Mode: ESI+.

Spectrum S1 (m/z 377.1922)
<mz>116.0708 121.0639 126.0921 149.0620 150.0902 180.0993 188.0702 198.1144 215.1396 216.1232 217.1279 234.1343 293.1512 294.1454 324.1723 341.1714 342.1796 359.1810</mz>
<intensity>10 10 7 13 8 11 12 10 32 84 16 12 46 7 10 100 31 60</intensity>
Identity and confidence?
Likely formula C16H28N2O8 ([M+H]+, ion C16H29N2O8+). Estimated probability 0.94. Eluted at 148 s.
Fragment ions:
  m/z 116.0708 C5H10NO2+
  m/z 126.0921 C7H12NO+
  m/z 188.0702 C11H10NO2+ (C5H19NO6 lost)
  m/z 215.1396 C10H19N2O3+ (C6H10O5 lost)
  m/z 216.1232 C10H18NO4+ (C6H11NO4 lost)
  m/z 234.1343 C10H20NO5+ (C6H9NO3 lost)
  m/z 293.1512 C15H21N2O4+ (CH8O4 lost)
  m/z 341.1714 C16H25N2O6+ (2 H2O lost)
  m/z 342.1796 C16H26N2O6+•
  m/z 359.1810 C16H27N2O7+ (H2O lost)
Ranked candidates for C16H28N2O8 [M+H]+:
  CC(C)C(NCC(=O)C(O)C(O)C(O)CO)C(=O)N1CCCC1C(=O)O (in silico), p=0.11
  none of these, p=0.89

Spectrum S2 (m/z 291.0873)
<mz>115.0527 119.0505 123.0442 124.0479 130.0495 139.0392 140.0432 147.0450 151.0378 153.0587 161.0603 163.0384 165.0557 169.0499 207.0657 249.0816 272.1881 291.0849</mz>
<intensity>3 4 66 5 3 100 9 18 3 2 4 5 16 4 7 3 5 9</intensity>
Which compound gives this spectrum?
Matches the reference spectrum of epicatechin. Formula C15H14O6, ion [M+H]+, structure Oc1cc(O)c2c(c1)OC(c1ccc(O)c(O)c1)C(O)C2. Alternative with the same formula: 3`,4,4`,5,7-Pentahydroxyflavan (Oc1cc(O)c2c(c1)OC(c1ccc(O)c(O)c1)CC2O). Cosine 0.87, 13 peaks. Eluted at 160 s.
Fragment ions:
  m/z 123.0442 C7H7O2+ (C8H8O4 lost)
  m/z 139.0392 C7H7O3+ (C8H8O3 lost)
  m/z 147.0450 C9H7O2+ (C6H8O4 lost)
  m/z 161.0603 C10H9O2+ (C5H6O4 lost)
  m/z 163.0384 C9H7O3+ (C6H8O3 lost)
  m/z 165.0557 C9H9O3+ (C6H6O3 lost)
  m/z 169.0499 C8H9O4+ (C7H6O2 lost)
  m/z 207.0657 C11H11O4+ (C4H4O2 lost)
  m/z 291.0849 C15H15O6+ precursor

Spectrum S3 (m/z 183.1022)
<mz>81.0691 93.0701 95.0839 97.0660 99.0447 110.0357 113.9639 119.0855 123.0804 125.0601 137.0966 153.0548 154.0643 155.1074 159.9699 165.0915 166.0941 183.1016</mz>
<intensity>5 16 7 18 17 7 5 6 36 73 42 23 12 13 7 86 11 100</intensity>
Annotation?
Ion formula C10H15O3+; adduct and structure open. Estimated probability 1.00. Eluted at 162 s.
Fragment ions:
  m/z 81.0691 C6H9+ (C4H6O3 lost)
  m/z 93.0701 C7H9+ (C3H6O3 lost)
  m/z 99.0447 C5H7O2+ (C5H8O lost)
  m/z 119.0855 C9H11+ (CH2O2 + H2O lost)
  m/z 123.0804 C8H11O+ (C2H4O2 lost)
  m/z 125.0601 C7H9O2+ (C3H6O lost)
  m/z 137.0966 C9H13O+ (CH2O2 lost)
  m/z 153.0548 C8H9O3+ (C2H6 lost)
  m/z 155.1074 C9H15O2+ (CO lost)
  m/z 165.0915 C10H13O2+ (H2O lost)
  m/z 183.1016 C10H15O3+ precursor

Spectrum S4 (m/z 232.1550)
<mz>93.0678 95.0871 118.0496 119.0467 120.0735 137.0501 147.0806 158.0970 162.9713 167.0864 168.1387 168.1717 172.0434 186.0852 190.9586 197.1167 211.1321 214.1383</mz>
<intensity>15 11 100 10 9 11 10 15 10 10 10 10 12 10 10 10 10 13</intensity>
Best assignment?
Ion formula C11H22NO4+; adduct and structure open. Estimated probability 0.97. Eluted at 164 s.
Fragment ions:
  m/z 118.0496 C4H8NO3+ (C7H14O lost)
  m/z 147.0806 C10H11O+ (CH11NO3 lost)
  m/z 168.1387 C10H18NO+ (CH2O2 + H2O lost)
  m/z 197.1167 C11H17O3+ (H2O + NH3 lost)

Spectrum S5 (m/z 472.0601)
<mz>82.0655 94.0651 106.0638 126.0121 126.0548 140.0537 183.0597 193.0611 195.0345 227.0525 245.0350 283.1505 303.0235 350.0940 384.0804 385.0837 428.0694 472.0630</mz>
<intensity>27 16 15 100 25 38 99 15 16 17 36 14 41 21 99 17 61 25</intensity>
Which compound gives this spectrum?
Likely formula C16H17N5O8S2 ([M+H]+, ion C16H18N5O8S2+). Estimated probability 0.92. Eluted at 166 s.
Fragment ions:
  m/z 82.0655 C5H8N+
  m/z 94.0651 C6H8N+
  m/z 126.0121 C4H4N3S+
  m/z 126.0548 C6H8NO2+
  m/z 140.0537 C7H10NS+
  m/z 183.0597 C8H11N2OS+
  m/z 193.0611 C9H9N2O3+
  m/z 195.0345 C7H7N4OS+
  m/z 384.0804 C14H18N5O4S2+ (C2O4 lost)
  m/z 428.0694 C15H18N5O6S2+ (CO2 lost)
  m/z 472.0630 C16H18N5O8S2+ precursor
Ranked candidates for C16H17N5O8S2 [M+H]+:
  CC=C1CSC(C(NC(=O)C(=NOCC(=O)O)c2csc(N)n2)C(=O)O)N=C1C(=O)O, p=0.11
  CC1OC(=O)C2=C1CSC(C(NC(=O)C(=NOCC(=O)O)c1csc(N)n1)C(=O)O)N2, p=0.03
  none of these, p=0.86

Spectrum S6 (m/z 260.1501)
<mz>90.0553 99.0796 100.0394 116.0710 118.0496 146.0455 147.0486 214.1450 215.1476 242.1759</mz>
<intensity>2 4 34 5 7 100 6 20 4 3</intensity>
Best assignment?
Likely formula C12H21NO5 ([M+H]+, ion C12H22NO5+). Estimated probability 0.99. Eluted at 166 s.
Fragment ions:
  m/z 99.0796 C6H11O+ (C6H11NO4 lost)
  m/z 100.0394 C4H6NO2+ (C8H16O3 lost)
  m/z 116.0710 C5H10NO2+ (C7H12O3 lost)
  m/z 118.0496 C4H8NO3+ (C8H14O2 lost)
  m/z 146.0455 C5H8NO4+ (C7H14O lost)
  m/z 214.1450 C11H20NO3+ (CH2O2 lost)
Ranked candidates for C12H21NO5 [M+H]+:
  CCCCCC(=O)CC(NC(C)C(=O)O)C(=O)O (in silico), p=0.20
  none of these, p=0.80

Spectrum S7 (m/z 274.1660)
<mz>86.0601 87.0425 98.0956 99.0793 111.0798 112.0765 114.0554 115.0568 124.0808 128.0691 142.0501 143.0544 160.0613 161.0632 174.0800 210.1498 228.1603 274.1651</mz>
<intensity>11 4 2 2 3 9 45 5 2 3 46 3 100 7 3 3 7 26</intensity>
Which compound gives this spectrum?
Likely formula C13H23NO5 ([M+H]+, ion C13H24NO5+). Estimated probability 0.97. Eluted at 169 s.
Fragment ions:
  m/z 86.0601 C4H8NO+ (C9H16O4 lost)
  m/z 112.0765 C6H10NO+ (C7H14O4 lost)
  m/z 114.0554 C5H8NO2+ (C8H16O3 lost)
  m/z 142.0501 C6H8NO3+ (C7H16O2 lost)
  m/z 160.0613 C6H10NO4+ (C7H14O lost)
  m/z 228.1603 C12H22NO3+ (CH2O2 lost)
  m/z 274.1651 C13H24NO5+ precursor
Ranked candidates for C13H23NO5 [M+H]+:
  CCCCCC(=O)CC(NCCCC(=O)O)C(=O)O (in silico), p=0.21
  none of these, p=0.79

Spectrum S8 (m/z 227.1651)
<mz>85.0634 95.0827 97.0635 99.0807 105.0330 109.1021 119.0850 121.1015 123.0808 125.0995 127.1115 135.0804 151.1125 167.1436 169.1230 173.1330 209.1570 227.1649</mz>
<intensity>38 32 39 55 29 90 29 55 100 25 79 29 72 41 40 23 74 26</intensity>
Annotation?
Ion formula C13H23O3+; adduct and structure open. Estimated probability 0.98. Eluted at 176 s.
Fragment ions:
  m/z 99.0807 C6H11O+ (C7H12O2 lost)
  m/z 105.0330 C7H5O+ (C6H18O2 lost)
  m/z 109.1021 C8H13+ (C5H10O3 lost)
  m/z 119.0850 C9H11+ (C4H12O3 lost)
  m/z 121.1015 C9H13+ (C4H10O3 lost)
  m/z 123.0808 C8H11O+ (C5H12O2 lost)
  m/z 127.1115 C8H15O+ (C5H8O2 lost)
  m/z 151.1125 C10H15O+ (C3H8O2 lost)
  m/z 167.1436 C11H19O+ (C2H4O2 lost)
  m/z 169.1230 C10H17O2+ (C3H6O lost)
  m/z 173.1330 C13H17+ (3 H2O lost)
  m/z 227.1649 C13H23O3+ precursor

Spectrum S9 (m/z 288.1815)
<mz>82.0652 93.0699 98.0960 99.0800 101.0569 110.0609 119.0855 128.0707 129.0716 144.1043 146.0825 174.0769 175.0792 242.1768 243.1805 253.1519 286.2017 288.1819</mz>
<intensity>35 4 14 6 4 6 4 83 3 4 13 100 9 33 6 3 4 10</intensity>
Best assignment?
Likely formula C14H25NO5 ([M+H]+, ion C14H26NO5+). Likely class: Carboxylic acids and derivatives. Estimated probability 0.97. Eluted at 177 s.
Fragment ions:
  m/z 82.0652 C5H8N+
  m/z 98.0960 C6H12N+ (C8H14O5 lost)
  m/z 99.0800 C6H11O+ (C8H15NO4 lost)
  m/z 110.0609 C6H8NO+ (C8H18O4 lost)
  m/z 128.0707 C6H10NO2+ (C8H16O3 lost)
  m/z 174.0769 C7H12NO4+ (C7H14O lost)
  m/z 288.1819 C14H26NO5+ precursor

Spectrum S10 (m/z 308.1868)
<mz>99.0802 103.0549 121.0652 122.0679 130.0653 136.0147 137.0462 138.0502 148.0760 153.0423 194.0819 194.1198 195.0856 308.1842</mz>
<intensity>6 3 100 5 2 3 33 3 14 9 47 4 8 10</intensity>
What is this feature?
Likely formula C17H25NO4 ([M+H]+, ion C17H26NO4+). Likely class: Carboxylic acids and derivatives. Estimated probability 0.95. Eluted at 179 s.
Fragment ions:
  m/z 99.0802 C6H11O+
  m/z 121.0652 C8H9O+ (C9H17NO3 lost)
  m/z 148.0760 C9H10NO+ (C8H16O3 lost)
  m/z 194.0819 C10H12NO3+ (C7H14O lost)
  m/z 308.1842 C17H26NO4+ precursor
Ranked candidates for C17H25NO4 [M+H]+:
  CCCCCC(=O)CC(NCCc1ccc(O)cc1)C(=O)O (in silico), p=0.17
  none of these, p=0.83

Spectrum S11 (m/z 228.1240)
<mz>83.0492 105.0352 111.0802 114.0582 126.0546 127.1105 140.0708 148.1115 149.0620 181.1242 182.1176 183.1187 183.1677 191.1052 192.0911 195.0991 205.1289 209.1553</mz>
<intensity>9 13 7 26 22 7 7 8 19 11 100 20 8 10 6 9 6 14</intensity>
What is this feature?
Ion formula C11H18NO4+; adduct and structure open. Likely class: Carboxylic acids and derivatives. Estimated probability 0.99. Eluted at 183 s.
Fragment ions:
  m/z 83.0492 C5H7O+ (C6H11NO3 lost)
  m/z 111.0802 C7H11O+ (C4H7NO3 lost)
  m/z 126.0546 C6H8NO2+ (C5H10O2 lost)
  m/z 140.0708 C7H10NO2+ (C4H8O2 lost)
  m/z 148.1115 C10H14N+ (CH4O4 lost)
  m/z 182.1176 C10H16NO2+ (CH2O2 lost)

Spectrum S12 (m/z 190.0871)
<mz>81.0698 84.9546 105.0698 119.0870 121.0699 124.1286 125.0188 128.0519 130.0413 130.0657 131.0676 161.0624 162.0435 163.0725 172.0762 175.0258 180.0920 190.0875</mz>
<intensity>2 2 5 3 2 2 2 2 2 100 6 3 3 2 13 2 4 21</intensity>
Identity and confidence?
Likely formula C11H11NO2 ([M+H]+, ion C11H12NO2+). Likely class: Indoles and derivatives. Estimated probability 0.94. Eluted at 193 s.
Fragment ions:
  m/z 105.0698 C8H9+ (C3H3NO2 lost)
  m/z 130.0657 C9H8N+ (C2H4O2 lost)
  m/z 172.0762 C11H10NO+ (H2O lost)
  m/z 190.0875 C11H12NO2+ precursor
Ranked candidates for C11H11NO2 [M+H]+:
  Indole-3-propionic acid, O=C(O)CCc1c[nH]c2ccccc12, p=0.36
  none of these, p=0.64

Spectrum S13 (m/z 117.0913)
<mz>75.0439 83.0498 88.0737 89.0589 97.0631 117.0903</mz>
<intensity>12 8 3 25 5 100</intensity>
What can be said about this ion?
Likely formula C6H12O2 ([M+H]+, ion C6H13O2+). Estimated probability 0.98. Eluted at 194 s.
Fragment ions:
  m/z 75.0439 C3H7O2+ (C3H6 lost)
  m/z 83.0498 C5H7O+ (CH6O lost)
  m/z 89.0589 C4H9O2+ (C2H4 lost)
  m/z 117.0903 C6H13O2+ precursor
Ranked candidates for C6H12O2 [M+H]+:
  hexanoate, CCCCCC(=O)O, p=0.37
  Butyl acetate, CCCCOC(C)=O, p=0.25
  Methyl pentanoate, CCCCC(=O)OC, p=0.10
  none of these, p=0.28

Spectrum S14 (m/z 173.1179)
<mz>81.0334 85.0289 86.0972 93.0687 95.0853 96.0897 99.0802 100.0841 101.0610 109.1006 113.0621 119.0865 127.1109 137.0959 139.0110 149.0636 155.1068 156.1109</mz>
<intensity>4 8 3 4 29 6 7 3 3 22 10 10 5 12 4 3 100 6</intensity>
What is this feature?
Likely formula C9H16O3 ([M+H]+, ion C9H17O3+). Estimated probability 0.94. Eluted at 201 s.
Fragment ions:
  m/z 81.0334 C5H5O+ (C4H12O2 lost)
  m/z 85.0289 C4H5O2+ (C5H12O lost)
  m/z 95.0853 C7H11+ (C2H6O3 lost)
  m/z 99.0802 C6H11O+ (C3H6O2 lost)
  m/z 109.1006 C8H13+ (CH2O2 + H2O lost)
  m/z 119.0865 C9H11+ (3 H2O lost)
  m/z 137.0959 C9H13O+ (2 H2O lost)
  m/z 155.1068 C9H15O2+ (H2O lost)
Ranked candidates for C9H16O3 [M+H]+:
  4-oxononanoic acid, CCCCCC(=O)CCC(=O)O, p=0.20
  6-(2-hydroxybutyl)oxan-2-one, CCC(O)CC1CCCC(=O)O1, p=0.06
  none of these, p=0.74

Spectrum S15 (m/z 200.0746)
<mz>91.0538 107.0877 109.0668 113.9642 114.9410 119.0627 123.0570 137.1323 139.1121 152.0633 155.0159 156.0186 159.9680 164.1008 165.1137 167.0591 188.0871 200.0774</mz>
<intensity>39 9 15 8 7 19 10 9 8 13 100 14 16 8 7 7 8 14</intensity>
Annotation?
Ion formula C9H14NO2S+; adduct and structure open. Estimated probability 0.99. Eluted at 206 s.
Fragment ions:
  m/z 91.0538 C7H7+ (C2H7NO2S lost)
  m/z 113.9642 C3NO2S+ (C6H14 lost)
  m/z 155.0159 C7H7O2S+ (C2H7N lost)

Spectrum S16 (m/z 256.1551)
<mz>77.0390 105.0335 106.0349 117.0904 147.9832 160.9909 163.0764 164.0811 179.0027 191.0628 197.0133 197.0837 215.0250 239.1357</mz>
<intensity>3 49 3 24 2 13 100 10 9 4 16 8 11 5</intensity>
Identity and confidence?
Likely formula C13H18O4 ([M+NH4]+, ion C13H22NO4+). Likely class: Benzene and substituted derivatives. Estimated probability 0.98. Eluted at 213 s.
Fragment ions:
  m/z 105.0335 C7H5O+ (C6H17NO3 lost)
  m/z 117.0904 C6H13O2+ (C7H9NO2 lost)
  m/z 163.0764 C10H11O2+ (C3H11NO2 lost)
Ranked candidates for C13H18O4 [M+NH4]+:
  1-(2-hydroxypropoxy)propan-2-yl benzoate, CC(O)COCC(C)OC(=O)c1ccccc1, p=0.28
  1-(1-hydroxypropan-2-yloxy)propan-2-yl benzoate, CC(CO)OCC(C)OC(=O)c1ccccc1, p=0.09
  2-(2-hydroxypropoxy)propyl benzoate, CC(O)COC(C)COC(=O)c1ccccc1, p=0.07
  2-(1-hydroxypropan-2-yloxy)propyl benzoate, CC(CO)OC(C)COC(=O)c1ccccc1, p=0.03
  none of these, p=0.53

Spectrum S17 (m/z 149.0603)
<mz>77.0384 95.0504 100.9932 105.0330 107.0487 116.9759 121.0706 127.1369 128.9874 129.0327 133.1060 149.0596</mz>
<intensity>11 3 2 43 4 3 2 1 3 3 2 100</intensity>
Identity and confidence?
Likely formula C9H8O2 ([M+H]+, ion C9H9O2+). Estimated probability 0.97. Eluted at 220 s.
Fragment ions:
  m/z 77.0384 C6H5+ (C3H4O2 lost)
  m/z 105.0330 C7H5O+ (C2H4O lost)
  m/z 107.0487 C7H7O+ (C2H2O lost)
  m/z 149.0596 C9H9O2+ precursor
Ranked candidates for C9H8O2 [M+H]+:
  Cinnamic acid, O=C(O)C=Cc1ccccc1, p=0.24
  Vinyl benzoate, C=COC(=O)c1ccccc1, p=0.17
  none of these, p=0.59

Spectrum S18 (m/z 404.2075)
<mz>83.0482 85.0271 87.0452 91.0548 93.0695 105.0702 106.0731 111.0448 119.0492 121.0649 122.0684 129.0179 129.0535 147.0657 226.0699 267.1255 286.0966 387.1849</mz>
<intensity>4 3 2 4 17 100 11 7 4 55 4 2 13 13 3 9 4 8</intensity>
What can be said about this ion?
Likely formula C22H26O6 ([M+NH4]+, ion C22H30NO6+). Estimated probability 0.93. Eluted at 241 s.
Fragment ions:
  m/z 91.0548 C7H7+
  m/z 93.0695 C7H9+
  m/z 105.0702 C8H9+
  m/z 111.0448 C6H7O2+
  m/z 119.0492 C8H7O+
  m/z 121.0649 C8H9O+
  m/z 147.0657 C6H11O4+
Ranked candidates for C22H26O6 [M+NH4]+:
  Cc1ccc(C2OC3COC(c4ccc(C)cc4)OC3C(C(O)CO)O2)cc1, p=0.47
  Cc1ccc(C2OCC(C(O)C(O)C3COC(c4ccc(C)cc4)O3)O2)cc1, p=0.09
  Cc1ccccc1C1OC2COC(c3ccccc3C)OC2C(C(O)CO)O1, p=0.04
  Cc1ccc(C2OCC(C3OC(c4ccc(C)cc4)OC3C(O)CO)O2)cc1, p=0.03
  none of these, p=0.37

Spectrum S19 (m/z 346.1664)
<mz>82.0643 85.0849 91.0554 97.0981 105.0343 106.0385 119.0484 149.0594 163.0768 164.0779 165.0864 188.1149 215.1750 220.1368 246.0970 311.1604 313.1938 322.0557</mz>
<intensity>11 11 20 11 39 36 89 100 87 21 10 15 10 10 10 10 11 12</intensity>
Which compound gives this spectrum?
Ion formula C19H24NO5+; adduct and structure open. Estimated probability 0.97. Eluted at 302 s.
Fragment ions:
  m/z 82.0643 C5H8N+
  m/z 105.0343 C7H5O+
  m/z 119.0484 C8H7O+
  m/z 149.0594 C9H9O2+ (C10H15NO3 lost)

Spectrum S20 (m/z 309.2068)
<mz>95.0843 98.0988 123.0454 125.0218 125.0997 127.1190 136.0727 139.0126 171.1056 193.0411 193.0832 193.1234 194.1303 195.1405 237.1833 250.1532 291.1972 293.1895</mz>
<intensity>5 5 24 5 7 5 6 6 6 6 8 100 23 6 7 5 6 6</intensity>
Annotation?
Ion formula C18H29O4+; adduct and structure open. Estimated probability 0.95. Eluted at 304 s.
Fragment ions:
  m/z 193.1234 C12H17O2+ (C6H12O2 lost)
  m/z 194.1303 C12H18O2+•

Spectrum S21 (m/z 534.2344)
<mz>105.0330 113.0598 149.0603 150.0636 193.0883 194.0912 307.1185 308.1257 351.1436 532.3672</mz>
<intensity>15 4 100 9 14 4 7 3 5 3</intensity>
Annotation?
Likely formula C27H32O10 ([M+NH4]+, ion C27H36NO10+). Likely class: Benzene and substituted derivatives. Estimated probability 0.96. Eluted at 306 s.
Fragment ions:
  m/z 105.0330 C7H5O+
  m/z 149.0603 C9H9O2+
  m/z 193.0883 C14H11N+•
  m/z 307.1185 C16H19O6+
  m/z 351.1436 C18H23O7+ (C9H13NO3 lost)
Ranked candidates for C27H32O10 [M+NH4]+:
  O=C(CCCC(=O)OCCOCCOC(=O)c1ccccc1)OCCOCCOC(=O)c1ccccc1 (in silico), p=0.20
  none of these, p=0.80

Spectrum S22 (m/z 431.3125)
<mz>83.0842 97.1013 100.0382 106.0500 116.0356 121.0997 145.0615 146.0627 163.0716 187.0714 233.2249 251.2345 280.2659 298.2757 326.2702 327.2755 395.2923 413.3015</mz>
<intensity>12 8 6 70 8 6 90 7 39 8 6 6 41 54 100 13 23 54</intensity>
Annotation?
Likely formula C22H42N2O6 ([M+H]+, ion C22H43N2O6+). Likely class: Carboxylic acids and derivatives. Estimated probability 0.98. Eluted at 311 s.
Fragment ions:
  m/z 97.1013 C7H13+
  m/z 106.0500 C3H8NO3+
  m/z 145.0615 C5H9N2O3+
  m/z 163.0716 C5H11N2O4+
  m/z 187.0714 C7H11N2O4+
  m/z 298.2757 C18H36NO2+ (C4H7NO4 lost)
  m/z 326.2702 C19H36NO3+ (C3H7NO3 lost)
  m/z 395.2923 C22H39N2O4+ (2 H2O lost)
  m/z 413.3015 C22H41N2O5+ (H2O lost)
Ranked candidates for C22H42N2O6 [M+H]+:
  N-3-hydroxy-13-methyl-hexadecanoyl glycyl-serine, CC(C)CCCCCCCCCCCC(O)CC(=O)NCC(=O)NC(CO)C(=O)O, p=0.46
  CCCCCCCCCCCCCCC(O)CC(=O)NCC(=O)NC(CO)C(=O)O (in silico), p=0.04
  none of these, p=0.50

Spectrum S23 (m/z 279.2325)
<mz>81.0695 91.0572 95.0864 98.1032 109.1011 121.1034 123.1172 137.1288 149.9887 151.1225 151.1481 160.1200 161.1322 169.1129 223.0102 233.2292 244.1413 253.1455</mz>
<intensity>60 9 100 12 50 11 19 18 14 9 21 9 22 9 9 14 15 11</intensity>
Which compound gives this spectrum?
Ion formula C18H31O2+; adduct and structure open. Estimated probability 1.00. Eluted at 312 s.
Fragment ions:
  m/z 81.0695 C6H9+ (C12H22O2 lost)
  m/z 95.0864 C7H11+ (C11H20O2 lost)
  m/z 109.1011 C8H13+ (C10H18O2 lost)
  m/z 123.1172 C9H15+ (C9H16O2 lost)
  m/z 151.1481 C11H19+ (C7H12O2 lost)
  m/z 161.1322 C12H17+ (C6H14O2 lost)

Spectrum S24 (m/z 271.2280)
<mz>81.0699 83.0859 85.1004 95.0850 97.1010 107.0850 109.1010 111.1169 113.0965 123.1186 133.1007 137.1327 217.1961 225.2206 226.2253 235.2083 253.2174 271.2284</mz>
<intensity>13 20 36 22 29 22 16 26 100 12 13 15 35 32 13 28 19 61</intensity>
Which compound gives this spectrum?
Likely formula C16H30O3 ([M+H]+, ion C16H31O3+). Estimated probability 0.95. Eluted at 319 s.
Fragment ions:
  m/z 81.0699 C6H9+ (C10H22O3 lost)
  m/z 83.0859 C6H11+ (C10H20O3 lost)
  m/z 85.1004 C6H13+ (C10H18O3 lost)
  m/z 95.0850 C7H11+ (C9H20O3 lost)
  m/z 97.1010 C7H13+ (C9H18O3 lost)
  m/z 107.0850 C8H11+ (C8H20O3 lost)
  m/z 109.1010 C8H13+ (C8H18O3 lost)
  m/z 111.1169 C8H15+ (C8H16O3 lost)
  m/z 113.0965 C7H13O+ (C9H18O2 lost)
  m/z 133.1007 C10H13+ (C6H18O3 lost)
  m/z 137.1327 C10H17+ (C6H14O3 lost)
  m/z 217.1961 C16H25+ (3 H2O lost)
  m/z 253.2174 C16H29O2+ (H2O lost)
  m/z 271.2284 C16H31O3+ precursor
Ranked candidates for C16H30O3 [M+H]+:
  10-keto palmitic acid, CCCCCCC(=O)CCCCCCCCC(=O)O, p=0.27
  none of these, p=0.73

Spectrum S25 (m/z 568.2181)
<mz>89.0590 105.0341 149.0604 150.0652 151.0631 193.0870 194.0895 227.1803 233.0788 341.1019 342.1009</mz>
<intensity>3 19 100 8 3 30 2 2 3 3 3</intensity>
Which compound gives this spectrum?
Likely formula C30H30O10 ([M+NH4]+, ion C30H34NO10+). Estimated probability 0.97. Eluted at 322 s.
Fragment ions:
  m/z 105.0341 C7H5O+
  m/z 149.0604 C9H9O2+
  m/z 193.0870 C11H13O3+
Ranked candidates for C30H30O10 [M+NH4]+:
  O=C(OCCOCCOC(=O)c1ccccc1C(=O)OCCOCCOC(=O)c1ccccc1)c1ccccc1 (in silico), p=0.19
  none of these, p=0.81

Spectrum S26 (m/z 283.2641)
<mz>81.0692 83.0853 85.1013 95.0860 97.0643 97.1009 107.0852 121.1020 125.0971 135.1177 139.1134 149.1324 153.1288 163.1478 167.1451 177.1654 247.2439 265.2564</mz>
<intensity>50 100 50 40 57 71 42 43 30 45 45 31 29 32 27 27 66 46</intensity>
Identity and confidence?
Ion formula C18H35O2+; adduct and structure open. Estimated probability 1.00. Eluted at 349 s.
Fragment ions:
  m/z 81.0692 C6H9+
  m/z 83.0853 C6H11+
  m/z 85.1013 C6H13+ (C12H22O2 lost)
  m/z 95.0860 C7H11+ (C11H24O2 lost)
  m/z 97.0643 C6H9O+ (C12H26O lost)
  m/z 97.1009 C7H13+ (C11H22O2 lost)
  m/z 107.0852 C8H11+ (C10H24O2 lost)
  m/z 121.1020 C9H13+ (C9H22O2 lost)
  m/z 125.0971 C8H13O+ (C10H22O lost)
  m/z 135.1177 C10H15+ (C8H20O2 lost)
  m/z 149.1324 C11H17+ (C7H18O2 lost)

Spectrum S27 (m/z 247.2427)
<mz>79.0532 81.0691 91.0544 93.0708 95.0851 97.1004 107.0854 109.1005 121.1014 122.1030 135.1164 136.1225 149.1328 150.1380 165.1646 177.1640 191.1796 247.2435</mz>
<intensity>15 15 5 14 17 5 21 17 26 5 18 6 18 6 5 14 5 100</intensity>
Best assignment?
Ion formula C18H31+; adduct and structure open. Estimated probability 1.00. Eluted at 353 s.
Fragment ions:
  m/z 81.0691 C6H9+ (C12H22 lost)
  m/z 91.0544 C7H7+ (C11H24 lost)
  m/z 93.0708 C7H9+ (C11H22 lost)
  m/z 95.0851 C7H11+ (C11H20 lost)
  m/z 97.1004 C7H13+ (C11H18 lost)
  m/z 107.0854 C8H11+ (C10H20 lost)
  m/z 109.1005 C8H13+ (C10H18 lost)
  m/z 121.1014 C9H13+ (C9H18 lost)
  m/z 135.1164 C10H15+ (C8H16 lost)
  m/z 149.1328 C11H17+ (C7H14 lost)
  m/z 165.1646 C12H21+ (C6H10 lost)
  m/z 177.1640 C13H21+ (C5H10 lost)
  m/z 191.1796 C14H23+ (C4H8 lost)
  m/z 247.2435 C18H31+ precursor

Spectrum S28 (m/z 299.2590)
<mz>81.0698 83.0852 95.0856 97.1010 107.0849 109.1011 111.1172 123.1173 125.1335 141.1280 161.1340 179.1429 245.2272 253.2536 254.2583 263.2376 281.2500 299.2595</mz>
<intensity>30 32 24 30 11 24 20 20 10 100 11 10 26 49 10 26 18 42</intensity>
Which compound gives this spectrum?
Ion formula C18H35O3+; adduct and structure open. Estimated probability 1.00. Eluted at 362 s.
Fragment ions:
  m/z 81.0698 C6H9+
  m/z 83.0852 C6H11+
  m/z 95.0856 C7H11+
  m/z 97.1010 C7H13+
  m/z 107.0849 C8H11+ (C10H24O3 lost)
  m/z 109.1011 C8H13+ (C10H22O3 lost)
  m/z 111.1172 C8H15+ (C10H20O3 lost)
  m/z 123.1173 C9H15+ (C9H20O3 lost)
  m/z 125.1335 C9H17+ (C9H18O3 lost)
  m/z 141.1280 C9H17O+ (C9H18O2 lost)
  m/z 245.2272 C18H29+ (3 H2O lost)
  m/z 253.2536 C17H33O+ (CH2O2 lost)
  m/z 263.2376 C18H31O+ (2 H2O lost)
  m/z 299.2595 C18H35O3+ precursor

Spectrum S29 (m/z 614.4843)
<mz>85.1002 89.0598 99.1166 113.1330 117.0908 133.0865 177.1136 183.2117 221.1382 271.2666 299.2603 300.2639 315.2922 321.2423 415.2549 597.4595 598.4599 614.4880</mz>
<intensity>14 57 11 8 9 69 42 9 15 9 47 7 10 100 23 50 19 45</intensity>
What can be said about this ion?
Ion formula C31H68NO10+; adduct and structure open. Likely class: Organooxygen compounds. Estimated probability 0.96. Eluted at 362 s.
Fragment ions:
  m/z 89.0598 C4H9O2+
  m/z 99.1166 C7H15+
  m/z 113.1330 C8H17+
  m/z 117.0908 C6H13O2+
  m/z 133.0865 C6H13O3+
  m/z 183.2117 C13H27+
  m/z 221.1382 C10H21O5+
  m/z 299.2603 C21H33N+•
  m/z 321.2423 C20H33O3+
  m/z 415.2549 C18H39O10+ (C13H29N lost)
  m/z 597.4595 C31H65O10+ (NH3 lost)
  m/z 614.4880 C31H68NO10+ precursor

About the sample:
Sample origin: Homo sapiens
Acquired on: maXis
Clinical group: vaginal birth
Material: stool
Treatment: antibiotic use within <1 week
Extract: 90% EtOH
Title: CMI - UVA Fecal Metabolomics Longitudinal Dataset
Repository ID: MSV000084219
